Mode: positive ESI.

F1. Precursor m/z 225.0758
• 79.054 — 3 C6H7+ (C5H6O5 lost)
• 91.054 — 3 C7H7+ (C4H6O5 lost)
• 105.033 — 3 C7H5O+ (C4H8O4 lost)
• 113.023 — 2 C5H5O3+ (C6H8O2 lost)
• 121.161 — 2
• 131.049 — 4 C9H7O+ (C2H6O4 lost)
• 135.080 — 3 C9H11O+ (C2H2O4 lost)
• 147.043 — 4 C9H7O2+ (C2H6O3 lost)
• 163.075 — 20 C10H11O2+ (CH2O3 lost)
• 165.054 — 3 C9H9O3+ (C2H4O2 lost)
• 179.070 — 4 C10H11O3+ (CH2O2 lost)
• 193.049 — 3 C10H9O4+ (CH4O lost)
• 207.065 — 31 C11H11O4+ (H2O lost)
• 225.075 — 100 C11H13O5+ (precursor)
Interpretation: Ion C11H13O5+, likely [M+H]+ of C11H12O5; structure open. (p = 0.96). RT 203 s.
Ranked candidates for C11H12O5 [M+H]+: Multiforisin A, CC=Cc1oc(=O)c(CO)c(OC)c1C=O, p=0.27; Erinaceolactone F, COc1cc2c(c(O)c1CCO)COC2=O, p=0.13; other, p=0.60

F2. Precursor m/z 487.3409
• 69.972 — 6
• 97.930 — 6
• 119.085 — 25 C9H11+
• 121.101 — 10 C9H13+
• 135.117 — 9 C10H15+
• 145.101 — 8 C11H13+
• 154.050 — 6
• 175.147 — 12 C13H19+
• 189.163 — 34 C14H21+
• 191.179 — 7 C14H23+
• 204.766 — 7
• 233.154 — 15 C15H21O2+
• 393.879 — 7
• 487.342 — 100 C30H47O5+ (precursor)
Interpretation: Ion C30H47O5+, likely [M+H]+ of C30H46O5; structure open. Class: Prenol lipids. (p = 0.93). RT 286 s.
Ranked candidates for C30H46O5 [M+H]+: CC1(C(=O)O)CCC2(C)CCC3(C)C(=CCC4C5(C)CCC(O)C(C)(C(=O)O)C5CCC43C)C2C1, p=0.11; CC1(C(=O)O)CCC2(C)CCC3(C)C(=CC(=O)C4C5(C)CCC(O)(O)C(C)(C)C5CCC43C)C2C1, p=0.11; CC1(C(=O)O)CCC2(C)CCC3(C)C(=CC(=O)C4C5(C)CC(O)C(O)C(C)(C)C5CCC43C)C2C1, p=0.10; CC1(C)CCC2(C(=O)O)CCC3(C)C(=CC(=O)C4(O)C5(C)CCC(O)C(C)(C)C5CCC34C)C2C1, p=0.07; CC1(C(=O)O)CCC2(C(=O)O)CCC3(C)C(=CCC4C5(C)CCC(O)C(C)(C)C5CCC43C)C2C1, p=0.05; other, p=0.56

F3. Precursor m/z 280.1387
• 70.065 — 9 C4H8N+
• 81.034 — 22 C5H5O+ (C6H17NO6 lost)
• 84.081 — 83 C5H10N+ (C6H12O7 lost)
• 86.096 — 11 C5H12N+ (C6H10O7 lost)
• 97.028 — 11 C5H5O2+ (C6H17NO5 lost)
• 101.060 — 16 C5H9O2+ (C6H13NO5 lost)
• 104.107 — 18 C5H14NO+ (C6H8O6 lost)
• 112.076 — 14 C6H10NO+ (C5H12O6 lost)
• 128.070 — 50 C6H10NO2+ (C5H12O5 lost)
• 130.086 — 51 C6H12NO2+ (C5H10O5 lost)
• 142.087 — 6 C7H12NO2+ (C4H10O5 lost)
• 196.096 — 27 C10H14NO3+ (CH8O4 lost)
• 216.123 — 11 C10H18NO4+ (CH2O2 + H2O lost)
• 221.018 — 30
• 225.123 — 22
• 244.117 — 26 C11H18NO5+ (2 H2O lost)
• 262.128 — 100 C11H20NO6+ (H2O lost)
• 280.137 — 25 C11H22NO7+ (precursor)
Interpretation: Ion C11H22NO7+, likely [M+H]+ of C11H21NO7; structure open. (p = 0.96). RT 20 s.
Ranked candidates for C11H21NO7 [M+H]+: O=C(O)CCCCNCC(=O)C(O)C(O)C(O)CO, p=0.08; CC(C)C(NC(C=O)C(O)C(O)C(O)CO)C(=O)O, p=0.05; CC(C)C(NCC(=O)C(O)C(O)C(O)CO)C(=O)O, p=0.03; other, p=0.84

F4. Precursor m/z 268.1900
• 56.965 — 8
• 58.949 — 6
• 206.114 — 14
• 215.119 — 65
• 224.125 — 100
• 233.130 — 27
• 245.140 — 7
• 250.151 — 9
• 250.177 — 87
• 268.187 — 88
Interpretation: Unknown. RT 281 s.

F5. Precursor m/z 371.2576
• 95.085 — 21 C7H11+
• 107.085 — 8 C8H11+
• 119.086 — 8 C9H11+
• 121.101 — 8 C9H13+
• 131.085 — 10 C10H11+
• 133.100 — 9 C10H13+
• 145.101 — 10 C11H13+
• 147.116 — 17 C11H15+
• 157.101 — 19 C12H13+
• 159.117 — 23 C12H15+
• 175.112 — 7
• 197.133 — 10 C15H17+ (C9H18O3 lost)
• 199.149 — 10 C15H19+ (C9H16O3 lost)
• 211.149 — 10 C16H19+ (C8H16O3 lost)
• 335.236 — 36 C24H31O+ (2 H2O lost)
• 353.247 — 90 C24H33O2+ (H2O lost)
• 354.250 — 21
• 371.258 — 100 C24H35O3+ (precursor)
Interpretation: Level 3: related to the [M+H-H2O]+ ion of a known compound, CC(C=CC(=O)O)C1CCC2C3C(O)CC4CC(O)CCC4(C)C3CCC12C, with -H2 (-2.0157 Da). That gives C24H35O3+. Treat the relationship as a lead only. RT 235 s.

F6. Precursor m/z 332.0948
• 70.066 — 30 C4H8N+
• 84.081 — 37 C5H10N+
• 129.102 — 42
• 130.087 — 12 C6H12NO2+
• 136.062 — 77
• 143.032 — 13 C4H8NaO4+ (C7H11NO5 lost)
• 147.113 — 13
• 169.985 — 13
• 204.019 — 12
• 211.106 — 27
• 211.997 — 31
• 212.925 — 10
• 252.085 — 9 C10H15NNaO5+ (CH4O4 lost)
• 272.076 — 10 C11H14NO7+ (H5NaO2 lost)
• 296.075 — 10
• 314.084 — 100 C11H17NNaO8+ (H2O lost)
• 314.119 — 9
• 332.094 — 81 C11H19NNaO9+ (precursor)
Interpretation: Ion C11H19NNaO9+, likely [M+Na]+ of C11H19NO9; structure open. Class: Organooxygen compounds. (p = 0.97). RT 18 s.
Ranked candidates for C11H19NO9 [M+Na]+: N-acetylneuraminate, CC(=O)NC1C(O)CC(O)(C(=O)O)OC1C(O)C(O)CO, p=0.30; Aceneuramic acid, CC(=O)NC(C(O)CC(=O)C(=O)O)C(O)C(O)C(O)CO, p=0.18; CC(=O)NC1CC(O)(C(=O)O)OC(C(O)C(O)CO)C1O, p=0.05; CC(=O)NC1C(O)CC(O)(C(=O)O)OC(C(O)CO)C1O, p=0.04; CN(C=O)C1C(O)CC(O)(C(=O)O)OC1C(O)C(O)CO, p=0.03; other, p=0.40

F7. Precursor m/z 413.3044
• 81.070 — 20 C6H9+
• 95.086 — 22 C7H11+
• 105.070 — 17 C8H9+
• 107.086 — 19 C8H11+
• 109.101 — 18 C8H13+
• 133.101 — 17 C10H13+
• 145.101 — 25 C11H13+
• 147.117 — 11 C11H15+
• 157.101 — 55 C12H13+
• 159.117 — 47 C12H15+
• 169.101 — 24 C13H13+
• 171.116 — 18 C13H15+
• 183.117 — 17 C14H15+
• 197.132 — 27 C15H17+
• 199.148 — 11 C15H19+
• 211.148 — 28 C16H19+
• 395.293 — 64
• 413.307 — 100 C27H41O3+ (precursor)
Interpretation: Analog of Dehydroeburicoic acid (C=C(CCC(C(=O)O)C1CCC2(C)C3=CCC4C(C)(CCC(O)C4(C)C)C3=CCC12C)C(C)C); mass difference -56.0626, -C4H8. Formula C27H40O3, [M+H]+. The scaffold is a hypothesis. RT 314 s.

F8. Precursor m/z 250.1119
• 69.070 — 9 C5H9+ (C6H7N5S lost)
• 92.968 — 4
• 182.049 — 100 C6H8N5S+ (C5H8 lost)
• 194.049 — 20 C7H8N5S+ (C4H8 lost)
• 250.112 — 36 C11H16N5S+ (precursor)
Interpretation: Ion C11H16N5S+, likely [M+H]+ of C11H15N5S; structure open. (p = 0.97). RT 253 s.
Ranked candidates for C11H15N5S [M+H]+: N-(3-methylbut-2-enyl)-2-methylsulfanyl-7H-purin-6-amine, CSc1nc(NCC=C(C)C)c2[nH]cnc2n1, p=0.22; other, p=0.78

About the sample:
Species: Rattus
Mass spectrometer: Q Exactive
Preparation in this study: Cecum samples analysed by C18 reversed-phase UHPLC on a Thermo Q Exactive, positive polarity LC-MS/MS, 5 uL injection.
Material: cecum
Method: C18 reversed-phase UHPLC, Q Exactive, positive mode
Data set: SEED - Rat Cecum
Keywords: SEED, CMI, rat, cecum
Repository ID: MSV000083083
